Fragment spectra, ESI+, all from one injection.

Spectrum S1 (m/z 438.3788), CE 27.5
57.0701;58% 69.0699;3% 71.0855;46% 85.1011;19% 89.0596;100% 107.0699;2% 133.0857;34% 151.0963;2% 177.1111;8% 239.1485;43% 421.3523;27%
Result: C23H52NO6+; most likely C23H48O6 as [M+NH4]+. No structure assigned. Likely class: Organooxygen compounds.
Ranked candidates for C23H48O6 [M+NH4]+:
- 2-[2-[2-[2-(2-tridecoxyethoxy)ethoxy]ethoxy]ethoxy]ethanol, CCCCCCCCCCCCCOCCOCCOCCOCCOCCO: 30%
- none of these: 70%
Peak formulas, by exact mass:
- 57.0701 C4H9+
- 71.0855 C5H11+
- 85.1011 C6H13+
- 239.1485 C10H23O6+
- 421.3523 C23H49O6+ (NH3 lost)

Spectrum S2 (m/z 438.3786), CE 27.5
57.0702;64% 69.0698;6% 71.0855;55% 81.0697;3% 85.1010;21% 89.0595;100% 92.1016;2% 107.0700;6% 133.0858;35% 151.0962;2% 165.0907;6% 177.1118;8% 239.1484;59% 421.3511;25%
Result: C23H52NO6+; most likely C23H48O6 as [M+NH4]+. No structure assigned. Likely class: Organooxygen compounds.
Ranked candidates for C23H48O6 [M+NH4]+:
- 2-[2-[2-[2-(2-tridecoxyethoxy)ethoxy]ethoxy]ethoxy]ethanol, CCCCCCCCCCCCCOCCOCCOCCOCCOCCO: 30%
- none of these: 70%
Peak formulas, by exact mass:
- 57.0702 C4H9+
- 69.0698 C5H9+
- 71.0855 C5H11+
- 85.1010 C6H13+
- 107.0700 C4H11O3+
- 165.0907 C10H13O2+
- 239.1484 C10H23O6+
- 421.3511 C23H49O6+ (NH3 lost)

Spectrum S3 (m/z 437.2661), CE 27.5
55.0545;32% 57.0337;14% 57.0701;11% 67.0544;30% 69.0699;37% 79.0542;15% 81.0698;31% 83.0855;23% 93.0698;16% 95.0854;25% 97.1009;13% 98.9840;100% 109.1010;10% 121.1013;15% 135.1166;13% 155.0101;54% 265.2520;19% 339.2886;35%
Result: Tentative: LPA 18:1 (C21H41O7P, [M+H]+). Double-bond position and branching are not determined. (lysophosphatidic acid).
Peak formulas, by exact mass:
- 81.0698 C6H9+
- 83.0855 C6H11+
- 93.0698 C7H9+
- 95.0854 C7H11+
- 97.1009 C7H13+
- 98.9840 H4O4P+
- 109.1010 C8H13+
- 121.1013 C9H13+
- 135.1166 C10H15+
- 155.0101 C3H8O5P+
- 265.2520 C18H33O+
- 339.2886 C21H39O3+ (H3PO4 lost)

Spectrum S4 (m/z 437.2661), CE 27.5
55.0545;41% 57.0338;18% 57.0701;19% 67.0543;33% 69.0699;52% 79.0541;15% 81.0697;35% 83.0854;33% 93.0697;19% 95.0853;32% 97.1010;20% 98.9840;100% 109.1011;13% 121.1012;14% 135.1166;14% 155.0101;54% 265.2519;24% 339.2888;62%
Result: [M+H]+ of C21H41O7P. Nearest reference: LPA 18:1; the fit is partial. Belongs to lysophosphatidic acid.
Peak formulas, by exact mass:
- 81.0697 C6H9+
- 83.0854 C6H11+
- 93.0697 C7H9+
- 95.0853 C7H11+
- 97.1010 C7H13+
- 98.9840 H4O4P+
- 109.1011 C8H13+
- 121.1012 C9H13+
- 135.1166 C10H15+
- 155.0101 C3H8O5P+
- 265.2519 C18H33O+
- 339.2888 C21H39O3+ (H3PO4 lost)

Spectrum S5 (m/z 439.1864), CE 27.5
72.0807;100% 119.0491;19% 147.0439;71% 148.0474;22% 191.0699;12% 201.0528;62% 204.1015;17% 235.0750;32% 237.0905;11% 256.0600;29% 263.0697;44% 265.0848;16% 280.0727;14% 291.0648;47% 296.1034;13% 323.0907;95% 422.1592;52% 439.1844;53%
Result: Formula only (level 4): ion C24H27N2O6+; adduct uncertain.
Peak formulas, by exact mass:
- 72.0807 C4H10N+
- 119.0491 C8H7O+
- 147.0439 C9H7O2+
- 191.0699 C11H11O3+
- 204.1015 C12H14NO2+
- 235.0750 C16H11O2+
- 237.0905 C16H13O2+
- 256.0600 C14H10NO4+
- 263.0697 C17H11O3+
- 265.0848 C17H13O3+
- 280.0727 C17H12O4+•
- 291.0648 C18H11O4+
- 296.1034 C18H16O4+•
- 323.0907 C19H15O5+
- 422.1592 C24H24NO6+ (NH3 lost)
- 439.1844 C24H27N2O6+ (precursor)

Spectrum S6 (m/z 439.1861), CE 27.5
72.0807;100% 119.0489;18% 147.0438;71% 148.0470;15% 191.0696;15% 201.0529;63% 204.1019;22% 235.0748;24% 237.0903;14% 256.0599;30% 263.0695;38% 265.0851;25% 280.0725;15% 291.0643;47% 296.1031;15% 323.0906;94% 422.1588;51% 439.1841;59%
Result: The ion is best explained as C24H27N2O6+.
Peak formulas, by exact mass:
- 72.0807 C4H10N+
- 119.0489 C8H7O+
- 147.0438 C9H7O2+
- 191.0696 C11H11O3+
- 204.1019 C12H14NO2+
- 235.0748 C16H11O2+
- 237.0903 C16H13O2+
- 256.0599 C14H10NO4+
- 263.0695 C17H11O3+
- 265.0851 C17H13O3+
- 280.0725 C17H12O4+•
- 291.0643 C18H11O4+
- 296.1031 C18H16O4+•
- 323.0906 C19H15O5+
- 422.1588 C24H24NO6+ (NH3 lost)
- 439.1841 C24H27N2O6+ (precursor)

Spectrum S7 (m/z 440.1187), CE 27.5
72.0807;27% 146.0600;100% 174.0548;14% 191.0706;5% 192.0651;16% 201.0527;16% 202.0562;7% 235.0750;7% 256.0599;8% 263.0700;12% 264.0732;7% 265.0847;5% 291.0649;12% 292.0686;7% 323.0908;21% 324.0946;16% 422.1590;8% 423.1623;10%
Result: Unknown.

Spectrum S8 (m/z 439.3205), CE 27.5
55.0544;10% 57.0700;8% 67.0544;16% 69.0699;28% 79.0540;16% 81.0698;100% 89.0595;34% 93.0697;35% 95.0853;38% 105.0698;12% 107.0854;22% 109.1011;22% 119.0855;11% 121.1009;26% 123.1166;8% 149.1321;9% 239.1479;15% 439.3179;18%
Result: Composition C29H43O3+; not identified further. Likely class: Prenol lipids.
Peak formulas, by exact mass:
- 55.0544 C4H7+
- 57.0700 C4H9+
- 67.0544 C5H7+
- 69.0699 C5H9+
- 79.0540 C6H7+
- 81.0698 C6H9+
- 93.0697 C7H9+
- 95.0853 C7H11+
- 105.0698 C8H9+
- 107.0854 C8H11+
- 109.1011 C8H13+
- 119.0855 C9H11+
- 121.1009 C9H13+
- 123.1166 C9H15+
- 149.1321 C11H17+
- 439.3179 C29H43O3+ (precursor)

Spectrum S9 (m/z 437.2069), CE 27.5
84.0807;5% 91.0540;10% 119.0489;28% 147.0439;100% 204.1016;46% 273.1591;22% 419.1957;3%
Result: C25H29N2O5+; most likely C25H28N2O5 as [M+H]+. No structure assigned.
Peak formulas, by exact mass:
- 84.0807 C5H10N+
- 91.0540 C7H7+
- 119.0489 C8H7O+
- 147.0439 C9H7O2+
- 204.1016 C12H14NO2+
- 273.1591 C16H21N2O2+

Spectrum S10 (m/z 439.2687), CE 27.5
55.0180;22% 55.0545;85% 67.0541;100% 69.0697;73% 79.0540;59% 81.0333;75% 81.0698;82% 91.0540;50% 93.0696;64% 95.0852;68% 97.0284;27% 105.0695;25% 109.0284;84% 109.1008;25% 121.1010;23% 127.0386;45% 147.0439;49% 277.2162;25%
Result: Composition C24H39O7+; not identified further.
Peak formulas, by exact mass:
- 55.0180 C3H3O+
- 55.0545 C4H7+
- 67.0541 C5H7+
- 69.0697 C5H9+
- 79.0540 C6H7+
- 81.0333 C5H5O+
- 81.0698 C6H9+
- 91.0540 C7H7+
- 93.0696 C7H9+
- 95.0852 C7H11+
- 97.0284 C5H5O2+
- 105.0695 C8H9+
- 109.0284 C6H5O2+
- 109.1008 C8H13+
- 121.1010 C9H13+
- 127.0386 C6H7O3+
- 147.0439 C9H7O2+
- 277.2162 C18H29O2+

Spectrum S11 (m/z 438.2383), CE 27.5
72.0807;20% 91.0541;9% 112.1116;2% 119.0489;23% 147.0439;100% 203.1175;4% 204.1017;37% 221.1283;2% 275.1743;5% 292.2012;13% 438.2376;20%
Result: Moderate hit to Dicoumaroyl Spermidine, O=C(C=Cc1ccc(O)cc1)NCCCCNCCCNC(=O)C=Cc1ccc(O)cc1; C25H31N3O4 as [M+H]+. The formula is firmer than the structure. Belongs to Benzenoids > Benzene and substituted derivatives.
Peak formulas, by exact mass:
- 72.0807 C4H10N+
- 119.0489 C8H7O+
- 147.0439 C9H7O2+
- 203.1175 C12H15N2O+
- 204.1017 C12H14NO2+
- 221.1283 C12H17N2O2+
- 275.1743 C16H23N2O2+
- 292.2012 C16H26N3O2+
- 438.2376 C25H32N3O4+ (precursor)

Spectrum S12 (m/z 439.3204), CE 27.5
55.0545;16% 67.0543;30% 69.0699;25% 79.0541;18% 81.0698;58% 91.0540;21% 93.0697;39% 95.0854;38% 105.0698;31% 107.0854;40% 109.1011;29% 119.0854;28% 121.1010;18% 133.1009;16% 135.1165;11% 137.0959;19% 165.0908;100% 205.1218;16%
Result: Composition C29H43O3+; not identified further. Likely class: Prenol lipids.
Peak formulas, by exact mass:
- 55.0545 C4H7+
- 67.0543 C5H7+
- 69.0699 C5H9+
- 79.0541 C6H7+
- 81.0698 C6H9+
- 91.0540 C7H7+
- 93.0697 C7H9+
- 95.0854 C7H11+
- 105.0698 C8H9+
- 107.0854 C8H11+
- 109.1011 C8H13+
- 119.0854 C9H11+
- 121.1010 C9H13+
- 133.1009 C10H13+
- 135.1165 C10H15+
- 137.0959 C9H13O+
- 165.0908 C10H13O2+
- 205.1218 C13H17O2+

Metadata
Organism listed for the study: Zea mays
Mass spectrometer: Q Exactive
Study: Reference metabolome of Zea mays, several tissues, redundant spectra removed
